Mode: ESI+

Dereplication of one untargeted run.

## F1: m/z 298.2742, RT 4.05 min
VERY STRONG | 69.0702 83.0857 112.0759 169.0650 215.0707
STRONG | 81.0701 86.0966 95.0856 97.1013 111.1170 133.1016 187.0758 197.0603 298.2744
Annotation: Ion formula C18H36NO2+; adduct and structure open.
Assigned peaks: m/z 69.0702 C5H9+ | m/z 81.0701 C6H9+ | m/z 83.0857 C6H11+ | m/z 86.0966 C5H12N+ | m/z 95.0856 C7H11+ | m/z 97.1013 C7H13+ | m/z 111.1170 C8H15+ (C10H21NO2 lost) | m/z 112.0759 C6H10NO+ (C12H26O lost) | m/z 133.1016 C10H13+ (C8H23NO2 lost) | m/z 298.2744 C18H36NO2+ precursor

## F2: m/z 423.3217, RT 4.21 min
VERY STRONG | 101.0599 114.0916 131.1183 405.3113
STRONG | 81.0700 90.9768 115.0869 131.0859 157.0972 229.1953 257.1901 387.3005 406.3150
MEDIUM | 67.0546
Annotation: C24H43N2O4+; most likely C24H42N2O4 as [M+H]+. No structure assigned.
Assigned peaks: m/z 67.0546 C5H7+ | m/z 81.0700 C6H9+ | m/z 101.0599 C5H9O2+ | m/z 114.0916 C6H12NO+ | m/z 115.0869 C5H11N2O+ | m/z 131.0859 C10H11+ | m/z 131.1183 C6H15N2O+ | m/z 157.0972 C7H13N2O2+ | m/z 229.1953 C17H25+ (C7H18N2O4 lost) | m/z 387.3005 C24H39N2O2+ (2 H2O lost) | m/z 405.3113 C24H41N2O3+ (H2O lost)

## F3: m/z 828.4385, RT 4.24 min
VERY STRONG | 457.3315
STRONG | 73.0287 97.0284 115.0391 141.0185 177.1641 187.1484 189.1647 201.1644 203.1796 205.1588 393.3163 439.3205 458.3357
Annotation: C41H66NO16+; most likely C41H62O16 as [M+NH4]+. No structure assigned.
Assigned peaks: m/z 73.0287 C3H5O2+ | m/z 97.0284 C5H5O2+ | m/z 115.0391 C5H7O3+ | m/z 141.0185 C6H5O4+ | m/z 177.1641 C13H21+ | m/z 187.1484 C14H19+ | m/z 189.1647 C14H21+ | m/z 201.1644 C15H21+ | m/z 203.1796 C15H23+ | m/z 205.1588 C14H21O+ | m/z 393.3163 C28H41O+ | m/z 439.3205 C29H43O3+ | m/z 457.3315 C29H45O4+

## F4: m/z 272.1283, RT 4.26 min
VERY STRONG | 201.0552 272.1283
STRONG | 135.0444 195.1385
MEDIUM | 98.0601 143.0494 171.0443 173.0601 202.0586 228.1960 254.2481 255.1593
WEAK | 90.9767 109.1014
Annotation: Formula C16H17NO3, ion [M+H]+. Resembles Piperyline (O=C(C=CC=Cc1ccc2c(c1)OCO2)N1CCCC1) but not peak for peak; possibly an isomer. Compound class: Organoheterocyclic compounds / Benzodioxoles.
Assigned peaks: m/z 98.0601 C5H8NO+ (C11H10O2 lost) | m/z 135.0444 C8H7O2+ (C8H11NO lost) | m/z 143.0494 C10H7O+ (C6H11NO2 lost) | m/z 171.0443 C11H7O2+ (C5H11NO lost) | m/z 173.0601 C11H9O2+ (C5H9NO lost) | m/z 201.0552 C12H9O3+ (C4H9N lost) | m/z 272.1283 C16H18NO3+ precursor

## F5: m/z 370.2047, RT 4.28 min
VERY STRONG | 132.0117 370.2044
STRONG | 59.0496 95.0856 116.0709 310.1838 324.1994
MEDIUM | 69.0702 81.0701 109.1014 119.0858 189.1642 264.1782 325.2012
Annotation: C19H32NO4S+; most likely C19H31NO4S as [M+H]+. No structure assigned. Likely class: Carboxylic acids and derivatives.
Assigned peaks: m/z 59.0496 C3H7O+ | m/z 69.0702 C5H9+ | m/z 81.0701 C6H9+ | m/z 95.0856 C7H11+ | m/z 109.1014 C8H13+ | m/z 116.0709 C5H10NO2+ | m/z 119.0858 C9H11+ | m/z 132.0117 C4H6NO2S+ | m/z 189.1642 C14H21+ (C5H11NO4S lost) | m/z 264.1782 C16H26NS+ (C3H6O4 lost) | m/z 310.1838 C17H28NO2S+ (C2H4O2 lost) | m/z 324.1994 C18H30NO2S+ (CH2O2 lost) | m/z 370.2044 C19H32NO4S+ precursor

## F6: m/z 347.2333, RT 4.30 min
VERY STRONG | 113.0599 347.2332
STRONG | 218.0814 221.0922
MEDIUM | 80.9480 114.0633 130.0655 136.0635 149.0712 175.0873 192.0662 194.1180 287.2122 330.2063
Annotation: C20H31N2O3+; most likely C20H30N2O3 as [M+H]+. No structure assigned.
Assigned peaks: m/z 113.0599 C6H9O2+ | m/z 130.0655 C9H8N+ | m/z 149.0712 C8H9N2O+ (C12H22O2 lost) | m/z 175.0873 C10H11N2O+ (C10H20O2 lost) | m/z 192.0662 C10H10NO3+ (C10H21N lost) | m/z 194.1180 C11H16NO2+ (C9H15NO lost) | m/z 218.0814 C12H12NO3+ (C8H19N lost) | m/z 221.0922 C11H13N2O3+ (C9H18 lost) | m/z 287.2122 C18H27N2O+ (C2H4O2 lost) | m/z 330.2063 C20H28NO3+ (NH3 lost) | m/z 347.2332 C20H31N2O3+ precursor

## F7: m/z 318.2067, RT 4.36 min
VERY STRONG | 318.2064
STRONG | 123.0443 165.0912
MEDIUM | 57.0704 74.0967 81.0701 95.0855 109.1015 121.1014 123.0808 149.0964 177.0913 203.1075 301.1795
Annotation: Ion formula C19H28NO3+; adduct and structure open.
Assigned peaks: m/z 57.0704 C4H9+ | m/z 74.0967 C4H12N+ | m/z 81.0701 C6H9+ | m/z 95.0855 C7H11+ | m/z 109.1015 C8H13+ | m/z 121.1014 C9H13+ (C10H15NO3 lost) | m/z 123.0443 C7H7O2+ (C12H21NO lost) | m/z 123.0808 C8H11O+ (C11H17NO2 lost) | m/z 149.0964 C10H13O+ (C9H15NO2 lost) | m/z 165.0912 C10H13O2+ (C9H15NO lost) | m/z 177.0913 C11H13O2+ (C8H15NO lost) | m/z 203.1075 C13H15O2+ (C6H13NO lost) | m/z 301.1795 C19H25O3+ (NH3 lost) | m/z 318.2064 C19H28NO3+ precursor

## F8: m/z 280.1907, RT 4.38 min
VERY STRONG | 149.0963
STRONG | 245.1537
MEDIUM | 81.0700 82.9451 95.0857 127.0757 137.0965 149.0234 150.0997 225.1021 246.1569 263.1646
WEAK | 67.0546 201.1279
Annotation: C16H26NO3+; most likely C16H22O3 as [M+NH4]+. No structure assigned.
Assigned peaks: m/z 81.0700 C6H9+ (C10H17NO3 lost) | m/z 95.0857 C7H11+ (C9H15NO3 lost) | m/z 127.0757 C7H11O2+ (C9H15NO lost) | m/z 137.0965 C9H13O+ (C7H13NO2 lost) | m/z 149.0234 C8H5O3+ (C8H21N lost) | m/z 149.0963 C10H13O+ (C6H13NO2 lost) | m/z 245.1537 C16H21O2+ (H2O + NH3 lost) | m/z 263.1646 C16H23O3+ (NH3 lost)
Possible structures for C16H22O3 [M+NH4]+ (probability): CC(=CCc1c(O)cc(C)c(C)c1C)CCC(=O)O (9%) | Cc1cc(C)c2c(c1C)OC(C)(CCC(=O)O)CC2 (in silico) (7%) | not listed (84%)

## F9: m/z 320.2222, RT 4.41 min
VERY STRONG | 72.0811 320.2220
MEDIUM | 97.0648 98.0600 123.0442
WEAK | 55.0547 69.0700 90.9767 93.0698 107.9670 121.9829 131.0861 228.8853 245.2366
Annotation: C19H30NO3+; most likely C19H29NO3 as [M+H]+. No structure assigned. Likely class: Phenols.
Assigned peaks: m/z 55.0547 C4H7+ | m/z 69.0700 C5H9+ | m/z 72.0811 C4H10N+ | m/z 93.0698 C7H9+ | m/z 97.0648 C6H9O+ | m/z 98.0600 C5H8NO+ | m/z 123.0442 C7H7O2+ (C12H23NO lost) | m/z 131.0861 C10H11+ (C9H19NO3 lost) | m/z 320.2220 C19H30NO3+ precursor
Possible structures for C19H29NO3 [M+H]+ (probability): 9-(3,4-dihydroxyphenyl)-1-pyrrolidin-1-ylnonan-1-one, O=C(CCCCCCCCc1ccc(O)c(O)c1)N1CCCC1 (48%) | not listed (52%)

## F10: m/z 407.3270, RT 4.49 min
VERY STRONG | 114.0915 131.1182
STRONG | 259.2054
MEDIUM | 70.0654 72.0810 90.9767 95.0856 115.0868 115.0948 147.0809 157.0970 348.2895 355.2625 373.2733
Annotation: C24H43N2O3+; most likely C24H42N2O3 as [M+H]+. No structure assigned.
Assigned peaks: m/z 70.0654 C4H8N+ | m/z 72.0810 C4H10N+ | m/z 95.0856 C7H11+ | m/z 114.0915 C6H12NO+ | m/z 115.0868 C5H11N2O+ | m/z 131.1182 C6H15N2O+ | m/z 147.0809 C10H11O+ | m/z 157.0970 C7H13N2O2+ | m/z 259.2054 C18H27O+ (C6H16N2O2 lost) | m/z 348.2895 C22H38NO2+ (C2H5NO lost)

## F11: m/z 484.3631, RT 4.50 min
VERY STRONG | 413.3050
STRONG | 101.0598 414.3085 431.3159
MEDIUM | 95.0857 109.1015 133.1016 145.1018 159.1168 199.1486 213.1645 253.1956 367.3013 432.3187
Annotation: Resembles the [M+NH4]+ spectrum of trihydroxycholestanoic acid (CC(CCCC(C)C1CCC2C3C(O)CC4CC(O)CCC4(C)C3CC(O)C12C)C(=O)O, m/z 468.3684); the precursor differs by +O. Likely C27H46O6, observed as [M+NH4]+. Treat the relationship as a lead only.
Assigned peaks: m/z 95.0857 C7H11+ | m/z 109.1015 C8H13+ | m/z 133.1016 C10H13+ | m/z 145.1018 C11H13+ | m/z 159.1168 C12H15+ | m/z 199.1486 C15H19+ | m/z 213.1645 C16H21+ | m/z 253.1956 C19H25+ | m/z 413.3050 C27H41O3+ (H9NO3 lost) | m/z 431.3159 C27H43O4+ (2 H2O + NH3 lost)

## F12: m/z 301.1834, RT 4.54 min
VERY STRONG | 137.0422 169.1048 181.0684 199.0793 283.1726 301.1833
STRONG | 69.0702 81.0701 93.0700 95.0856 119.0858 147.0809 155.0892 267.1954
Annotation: Level 4: C16H29O3S+.
Assigned peaks: m/z 69.0702 C5H9+ | m/z 81.0701 C6H9+ | m/z 93.0700 C7H9+ | m/z 95.0856 C7H11+ | m/z 119.0858 C9H11+ (C7H18O3S lost) | m/z 137.0422 C8H9S+ (C8H20O3 lost) | m/z 147.0809 C10H11O+ (C6H18O2S lost) | m/z 155.0892 C9H15S+ (C7H14O3 lost) | m/z 169.1048 C10H17S+ (C6H12O3 lost) | m/z 199.0793 C10H15O2S+ (C6H14O lost) | m/z 267.1954 C16H27O3+ (H2S lost) | m/z 283.1726 C16H27O2S+ (H2O lost) | m/z 301.1833 C16H29O3S+ precursor

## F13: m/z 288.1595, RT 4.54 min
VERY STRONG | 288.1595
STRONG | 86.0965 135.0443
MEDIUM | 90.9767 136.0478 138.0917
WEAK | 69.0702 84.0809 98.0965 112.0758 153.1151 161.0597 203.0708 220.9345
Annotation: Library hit: Piperanine; C17H21NO3; [M+H]+; O=C(C=CCCc1ccc2c(c1)OCO2)N1CCCCC1. Compound class: Organoheterocyclic compounds > Benzodioxoles.
Assigned peaks: m/z 69.0702 C5H9+ | m/z 84.0809 C5H10N+ tetrahydropyridinium (piperidine type) | m/z 86.0965 C5H12N+ from *N1CCCCC1 | m/z 98.0965 C6H12N+ (C11H10O3 lost) | m/z 112.0758 C6H10NO+ from *C(=O)N1CCCCC1 | m/z 135.0443 C8H7O2+ methylenedioxybenzyl or methoxybenzoyl | m/z 138.0917 C8H12NO+ from *C=CC(=O)N1CCCCC1 | m/z 161.0597 C10H9O2+ (C7H13NO lost) | m/z 203.0708 C12H11O3+ from *C(=O)C=CCCc1ccc2c(c1)OCO2 | m/z 288.1595 C17H22NO3+ precursor

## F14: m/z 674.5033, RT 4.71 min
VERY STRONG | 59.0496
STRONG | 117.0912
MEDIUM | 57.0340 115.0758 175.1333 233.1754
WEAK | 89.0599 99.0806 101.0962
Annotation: C33H68O12, seen as [M+NH4]+; assigned to PPG (11), CC(O)COC(C)COC(C)COC(C)COC(C)COC(C)COC(C)COC(C)COC(C)COC(C)COC(C)CO. Likely class: Organooxygen compounds.
Assigned peaks: m/z 57.0340 C3H5O+ | m/z 59.0496 C3H7O+ | m/z 115.0758 C6H11O2+ | m/z 117.0912 C6H13O2+ | m/z 175.1333 C9H19O3+ | m/z 233.1754 C12H25O4+
Possible structures for C33H68O12 [M+NH4]+ (probability): PPG (11), CC(O)COC(C)COC(C)COC(C)COC(C)COC(C)COC(C)COC(C)COC(C)COC(C)COC(C)CO (94%) | not listed (6%)

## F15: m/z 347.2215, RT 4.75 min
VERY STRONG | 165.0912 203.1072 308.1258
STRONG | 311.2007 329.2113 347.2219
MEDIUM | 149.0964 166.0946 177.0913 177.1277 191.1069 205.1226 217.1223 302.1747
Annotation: C21H31O4+; most likely C21H30O4 as [M+H]+. No structure assigned.
Assigned peaks: m/z 149.0964 C10H13O+ (C11H18O3 lost) | m/z 165.0912 C10H13O2+ (C11H18O2 lost) | m/z 177.0913 C11H13O2+ (C10H18O2 lost) | m/z 177.1277 C12H17O+ (C9H14O3 lost) | m/z 191.1069 C12H15O2+ (C9H16O2 lost) | m/z 203.1072 C13H15O2+ (C8H16O2 lost) | m/z 205.1226 C13H17O2+ (C8H14O2 lost) | m/z 217.1223 C14H17O2+ (C7H14O2 lost) | m/z 311.2007 C21H27O2+ (2 H2O lost) | m/z 329.2113 C21H29O3+ (H2O lost) | m/z 347.2219 C21H31O4+ precursor
Possible structures for C21H30O4 [M+H]+ (probability): Cc1c(C)c2c(c(C)c1O)C=CC(C)(CCCC(C)CCC(=O)O)O2 (in silico) (13%) | not listed (87%)

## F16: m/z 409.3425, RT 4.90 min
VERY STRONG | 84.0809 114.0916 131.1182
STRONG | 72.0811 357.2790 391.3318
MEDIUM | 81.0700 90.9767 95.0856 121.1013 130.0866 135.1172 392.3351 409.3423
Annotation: C24H45N2O3+; most likely C24H44N2O3 as [M+H]+. No structure assigned.
Assigned peaks: m/z 72.0811 C4H10N+ | m/z 81.0700 C6H9+ | m/z 84.0809 C5H10N+ | m/z 95.0856 C7H11+ | m/z 114.0916 C6H12NO+ | m/z 121.1013 C9H13+ | m/z 130.0866 C6H12NO2+ | m/z 131.1182 C6H15N2O+ | m/z 135.1172 C10H15+ | m/z 391.3318 C24H43N2O2+ (H2O lost) | m/z 409.3423 C24H45N2O3+ precursor

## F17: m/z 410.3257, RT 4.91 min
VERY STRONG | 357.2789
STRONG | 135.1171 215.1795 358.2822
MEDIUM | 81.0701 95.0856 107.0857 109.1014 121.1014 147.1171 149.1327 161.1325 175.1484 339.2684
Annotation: Ion formula C24H44NO4+; adduct and structure open. Likely class: Steroids and steroid derivatives.
Assigned peaks: m/z 81.0701 C6H9+ | m/z 95.0856 C7H11+ | m/z 107.0857 C8H11+ | m/z 109.1014 C8H13+ | m/z 121.1014 C9H13+ | m/z 135.1171 C10H15+ | m/z 147.1171 C11H15+ | m/z 149.1327 C11H17+ | m/z 161.1325 C12H17+ | m/z 175.1484 C13H19+ | m/z 215.1795 C16H23+ (C8H21NO4 lost) | m/z 339.2684 C24H35O+ (H9NO3 lost) | m/z 357.2789 C24H37O2+ (2 H2O + NH3 lost)

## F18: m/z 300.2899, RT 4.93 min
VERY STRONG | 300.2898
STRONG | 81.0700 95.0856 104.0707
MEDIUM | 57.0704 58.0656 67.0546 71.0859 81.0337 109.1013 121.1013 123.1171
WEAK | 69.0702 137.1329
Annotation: Ion formula C18H38NO2+; adduct and structure open.
Assigned peaks: m/z 57.0704 C4H9+ | m/z 58.0656 C3H8N+ | m/z 67.0546 C5H7+ | m/z 69.0702 C5H9+ | m/z 71.0859 C5H11+ | m/z 81.0337 C5H5O+ | m/z 81.0700 C6H9+ | m/z 95.0856 C7H11+ | m/z 104.0707 C4H10NO2+ (C14H28 lost) | m/z 109.1013 C8H13+ (C10H25NO2 lost) | m/z 121.1013 C9H13+ (C9H25NO2 lost) | m/z 123.1171 C9H15+ (C9H23NO2 lost) | m/z 137.1329 C10H17+ (C8H21NO2 lost) | m/z 300.2898 C18H38NO2+ precursor

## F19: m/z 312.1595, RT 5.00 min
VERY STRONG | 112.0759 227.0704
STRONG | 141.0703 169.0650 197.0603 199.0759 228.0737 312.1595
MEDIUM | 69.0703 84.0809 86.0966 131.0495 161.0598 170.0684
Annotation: Ion formula C19H22NO3+; adduct and structure open. Likely class: Benzodioxoles.
Assigned peaks: m/z 69.0703 C5H9+ | m/z 84.0809 C5H10N+ | m/z 86.0966 C5H12N+ | m/z 112.0759 C6H10NO+ | m/z 131.0495 C9H7O+ (C10H15NO2 lost) | m/z 141.0703 C11H9+ (C8H13NO3 lost) | m/z 161.0598 C10H9O2+ (C9H13NO lost) | m/z 169.0650 C12H9O+ (C7H13NO2 lost) | m/z 197.0603 C13H9O2+ (C6H13NO lost) | m/z 199.0759 C13H11O2+ (C6H11NO lost) | m/z 227.0704 C14H11O3+ (C5H11N lost) | m/z 312.1595 C19H22NO3+ precursor

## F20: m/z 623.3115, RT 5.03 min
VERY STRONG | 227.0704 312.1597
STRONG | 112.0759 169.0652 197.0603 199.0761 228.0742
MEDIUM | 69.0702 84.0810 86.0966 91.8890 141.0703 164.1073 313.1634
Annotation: Ion formula C38H43N2O6+; adduct and structure open. Likely class: Benzodioxoles.
Assigned peaks: m/z 69.0702 C5H9+ | m/z 84.0810 C5H10N+ | m/z 86.0966 C5H12N+ | m/z 112.0759 C6H10NO+ | m/z 141.0703 C11H9+ | m/z 164.1073 C10H14NO+ | m/z 169.0652 C12H9O+ | m/z 197.0603 C13H9O2+ | m/z 199.0761 C13H11O2+ | m/z 227.0704 C14H11O3+ | m/z 312.1597 C19H22NO3+

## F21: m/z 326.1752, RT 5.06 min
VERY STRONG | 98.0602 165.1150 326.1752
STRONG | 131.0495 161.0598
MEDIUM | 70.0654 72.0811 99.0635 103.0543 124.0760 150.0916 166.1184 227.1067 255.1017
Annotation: Ion formula C20H24NO3+; adduct and structure open. Likely class: Benzodioxoles.
Assigned peaks: m/z 70.0654 C4H8N+ | m/z 72.0811 C4H10N+ | m/z 98.0602 C5H8NO+ | m/z 103.0543 C8H7+ | m/z 124.0760 C7H10NO+ | m/z 131.0495 C9H7O+ (C11H17NO2 lost) | m/z 150.0916 C9H12NO+ (C11H12O2 lost) | m/z 161.0598 C10H9O2+ (C10H15NO lost) | m/z 165.1150 C10H15NO+• | m/z 227.1067 C15H15O2+ (C5H9NO lost) | m/z 255.1017 C16H15O3+ (C4H9N lost) | m/z 326.1752 C20H24NO3+ precursor

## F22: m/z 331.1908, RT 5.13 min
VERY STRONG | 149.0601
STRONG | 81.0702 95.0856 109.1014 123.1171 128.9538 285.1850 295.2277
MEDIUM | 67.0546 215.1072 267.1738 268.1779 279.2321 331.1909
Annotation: Ion formula C20H27O4+; adduct and structure open.
Assigned peaks: m/z 67.0546 C5H7+ | m/z 81.0702 C6H9+ | m/z 95.0856 C7H11+ | m/z 109.1014 C8H13+ | m/z 123.1171 C9H15+ | m/z 149.0601 C9H9O2+ (C11H18O2 lost) | m/z 215.1072 C14H15O2+ (C6H12O2 lost) | m/z 267.1738 C19H23O+ (CH2O2 + H2O lost) | m/z 285.1850 C19H25O2+ (CH2O2 lost) | m/z 331.1909 C20H27O4+ precursor

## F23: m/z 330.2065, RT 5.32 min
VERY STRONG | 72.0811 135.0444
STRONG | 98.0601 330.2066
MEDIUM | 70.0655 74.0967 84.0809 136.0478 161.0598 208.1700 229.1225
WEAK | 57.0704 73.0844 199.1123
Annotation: Ion formula C20H28NO3+; adduct and structure open. Likely class: Benzodioxoles.
Assigned peaks: m/z 70.0655 C4H8N+ | m/z 72.0811 C4H10N+ | m/z 74.0967 C4H12N+ | m/z 84.0809 C5H10N+ | m/z 98.0601 C5H8NO+ | m/z 135.0444 C8H7O2+ (C12H21NO lost) | m/z 161.0598 C10H9O2+ (C10H19NO lost) | m/z 208.1700 C13H22NO+ (C7H6O2 lost) | m/z 229.1225 C15H17O2+ (C5H11NO lost) | m/z 330.2066 C20H28NO3+ precursor

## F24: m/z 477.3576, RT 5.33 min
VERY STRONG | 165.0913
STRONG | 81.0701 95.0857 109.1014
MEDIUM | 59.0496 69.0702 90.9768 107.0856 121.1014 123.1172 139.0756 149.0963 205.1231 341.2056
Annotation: Ion formula C29H49O5+; adduct and structure open. Likely class: Prenol lipids.
Assigned peaks: m/z 59.0496 C3H7O+ | m/z 69.0702 C5H9+ | m/z 81.0701 C6H9+ | m/z 95.0857 C7H11+ | m/z 107.0856 C8H11+ | m/z 109.1014 C8H13+ | m/z 121.1014 C9H13+ | m/z 123.1172 C9H15+ | m/z 139.0756 C8H11O2+ | m/z 149.0963 C10H13O+ | m/z 165.0913 C10H13O2+ | m/z 205.1231 C13H17O2+

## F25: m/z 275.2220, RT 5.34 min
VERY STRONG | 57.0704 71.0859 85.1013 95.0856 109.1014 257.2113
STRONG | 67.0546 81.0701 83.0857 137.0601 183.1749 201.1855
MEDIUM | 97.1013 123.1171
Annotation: Lipid MG 12:0 (C15H30O4, [M+H]+); chains and positions are not fixed.
Assigned peaks: m/z 57.0704 C4H9+ | m/z 67.0546 C5H7+ | m/z 71.0859 C5H11+ | m/z 81.0701 C6H9+ (C9H22O4 lost) | m/z 83.0857 C6H11+ (C9H20O4 lost) | m/z 85.1013 C6H13+ (C9H18O4 lost) | m/z 95.0856 C7H11+ (C8H20O4 lost) | m/z 97.1013 C7H13+ (C8H18O4 lost) | m/z 109.1014 C8H13+ (C7H18O4 lost) | m/z 123.1171 C9H15+ (C6H16O4 lost) | m/z 183.1749 C12H23O+ (C3H8O3 lost) | m/z 201.1855 C12H25O2+ (C3H6O2 lost) | m/z 257.2113 C15H29O3+ (H2O lost)

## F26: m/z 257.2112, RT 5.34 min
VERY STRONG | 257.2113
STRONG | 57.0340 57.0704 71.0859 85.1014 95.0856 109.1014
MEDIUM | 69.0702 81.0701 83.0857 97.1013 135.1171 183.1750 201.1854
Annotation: Ion formula C15H29O3+; adduct and structure open. Likely class: Glycerolipids. Co-elutes with F25, which gives this ion as a fragment: possibly formed in the source.
Assigned peaks: m/z 57.0340 C3H5O+ | m/z 57.0704 C4H9+ | m/z 69.0702 C5H9+ (C10H20O3 lost) | m/z 71.0859 C5H11+ (C10H18O3 lost) | m/z 81.0701 C6H9+ (C9H20O3 lost) | m/z 83.0857 C6H11+ (C9H18O3 lost) | m/z 85.1014 C6H13+ (C9H16O3 lost) | m/z 95.0856 C7H11+ (C8H18O3 lost) | m/z 97.1013 C7H13+ (C8H16O3 lost) | m/z 109.1014 C8H13+ (C7H16O3 lost) | m/z 135.1171 C10H15+ (C5H14O3 lost) | m/z 183.1750 C12H23O+ (C3H6O2 lost) | m/z 201.1854 C12H25O2+ (C3H4O lost) | m/z 257.2113 C15H29O3+ precursor

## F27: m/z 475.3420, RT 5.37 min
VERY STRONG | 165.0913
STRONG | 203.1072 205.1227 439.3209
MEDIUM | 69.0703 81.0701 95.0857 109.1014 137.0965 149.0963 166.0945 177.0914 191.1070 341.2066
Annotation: Ion formula C29H47O5+; adduct and structure open. Likely class: Prenol lipids.
Assigned peaks: m/z 69.0703 C5H9+ | m/z 81.0701 C6H9+ | m/z 95.0857 C7H11+ | m/z 109.1014 C8H13+ | m/z 137.0965 C9H13O+ | m/z 149.0963 C10H13O+ | m/z 165.0913 C10H13O2+ | m/z 177.0914 C11H13O2+ | m/z 191.1070 C12H15O2+ | m/z 203.1072 C13H15O2+ | m/z 205.1227 C13H17O2+ | m/z 439.3209 C29H43O3+ (2 H2O lost)

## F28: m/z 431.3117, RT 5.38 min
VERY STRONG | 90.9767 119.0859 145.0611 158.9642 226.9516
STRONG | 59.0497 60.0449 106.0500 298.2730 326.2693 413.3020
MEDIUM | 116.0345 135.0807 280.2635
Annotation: C22H43N2O6+; most likely C22H42N2O6 as [M+H]+. No structure assigned. Likely class: Carboxylic acids and derivatives.
Assigned peaks: m/z 59.0497 C3H7O+ | m/z 60.0449 C2H6NO+ | m/z 106.0500 C3H8NO3+ | m/z 116.0345 C4H6NO3+ | m/z 119.0859 C9H11+ | m/z 135.0807 C9H11O+ | m/z 145.0611 C5H9N2O3+ | m/z 280.2635 C18H34NO+ (C4H9NO5 lost) | m/z 326.2693 C19H36NO3+ (C3H7NO3 lost) | m/z 413.3020 C22H41N2O5+ (H2O lost)
Possible structures for C22H42N2O6 [M+H]+ (probability): N-3-hydroxy-13-methyl-hexadecanoyl glycyl-serine, CC(C)CCCCCCCCCCCC(O)CC(=O)NCC(=O)NC(CO)C(=O)O (28%) | CCCCCCCCCCCCCCC(O)CC(=O)NCC(=O)NC(CO)C(=O)O (in silico) (3%) | not listed (69%)

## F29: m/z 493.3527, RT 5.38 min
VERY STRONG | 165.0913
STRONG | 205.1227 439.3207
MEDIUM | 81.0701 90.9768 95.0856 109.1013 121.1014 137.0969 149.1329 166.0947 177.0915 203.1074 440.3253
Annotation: C29H49O6+; most likely C29H48O6 as [M+H]+. No structure assigned. Likely class: Prenol lipids.
Assigned peaks: m/z 81.0701 C6H9+ | m/z 95.0856 C7H11+ | m/z 109.1013 C8H13+ | m/z 121.1014 C9H13+ | m/z 137.0969 C9H13O+ | m/z 149.1329 C11H17+ | m/z 165.0913 C10H13O2+ | m/z 177.0915 C11H13O2+ | m/z 203.1074 C13H15O2+ | m/z 205.1227 C13H17O2+ | m/z 439.3207 C29H43O3+ (3 H2O lost)

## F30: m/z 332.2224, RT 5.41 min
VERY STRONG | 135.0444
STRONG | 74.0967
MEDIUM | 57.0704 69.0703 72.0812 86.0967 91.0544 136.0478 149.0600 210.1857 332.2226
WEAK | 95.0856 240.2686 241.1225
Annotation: Ion formula C20H30NO3+; adduct and structure open. Likely class: Benzodioxoles.
Assigned peaks: m/z 57.0704 C4H9+ | m/z 69.0703 C5H9+ | m/z 72.0812 C4H10N+ | m/z 74.0967 C4H12N+ | m/z 86.0967 C5H12N+ | m/z 91.0544 C7H7+ | m/z 135.0444 C8H7O2+ (C12H23NO lost) | m/z 149.0600 C9H9O2+ (C11H21NO lost) | m/z 210.1857 C13H24NO+ (C7H6O2 lost) | m/z 332.2226 C20H30NO3+ precursor

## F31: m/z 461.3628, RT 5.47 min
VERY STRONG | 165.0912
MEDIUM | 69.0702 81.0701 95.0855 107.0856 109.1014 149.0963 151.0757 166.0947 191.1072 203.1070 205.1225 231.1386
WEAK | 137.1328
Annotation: Ion formula C29H49O4+; adduct and structure open. Likely class: Prenol lipids.
Assigned peaks: m/z 69.0702 C5H9+ | m/z 81.0701 C6H9+ | m/z 95.0855 C7H11+ | m/z 107.0856 C8H11+ | m/z 109.1014 C8H13+ | m/z 149.0963 C10H13O+ | m/z 151.0757 C9H11O2+ | m/z 165.0912 C10H13O2+ | m/z 191.1072 C12H15O2+ | m/z 203.1070 C13H15O2+ | m/z 205.1225 C13H17O2+ | m/z 231.1386 C15H19O2+

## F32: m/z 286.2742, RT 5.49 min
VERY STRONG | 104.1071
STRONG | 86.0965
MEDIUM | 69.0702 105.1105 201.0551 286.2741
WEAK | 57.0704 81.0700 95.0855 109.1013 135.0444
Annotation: Level 3: related to the [M+H]+ ion of Lauric isopropanolamide, CCCCCCCCCCCC(=O)NCC(C)O, with +C2H4 (+28.0313 Da). Ion C17H36NO2+, neutral C17H35NO2. The scaffold is a hypothesis.
Assigned peaks: m/z 57.0704 C4H9+ | m/z 69.0702 C5H9+ | m/z 81.0700 C6H9+ | m/z 86.0965 C5H12N+ | m/z 95.0855 C7H11+ (C10H25NO2 lost) | m/z 104.1071 C5H14NO+ (C12H22O lost) | m/z 109.1013 C8H13+ (C9H23NO2 lost) | m/z 286.2741 C17H36NO2+ precursor

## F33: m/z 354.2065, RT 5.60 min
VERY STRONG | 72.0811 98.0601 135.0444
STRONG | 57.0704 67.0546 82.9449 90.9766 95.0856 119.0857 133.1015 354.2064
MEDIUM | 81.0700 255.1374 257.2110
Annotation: Ion formula C22H28NO3+; adduct and structure open. Likely class: Benzodioxoles.
Assigned peaks: m/z 57.0704 C4H9+ | m/z 67.0546 C5H7+ | m/z 72.0811 C4H10N+ | m/z 81.0700 C6H9+ | m/z 95.0856 C7H11+ | m/z 98.0601 C5H8NO+ | m/z 119.0857 C9H11+ | m/z 133.1015 C10H13+ | m/z 135.0444 C8H7O2+ | m/z 255.1374 C17H19O2+ (C5H9NO lost) | m/z 354.2064 C22H28NO3+ precursor
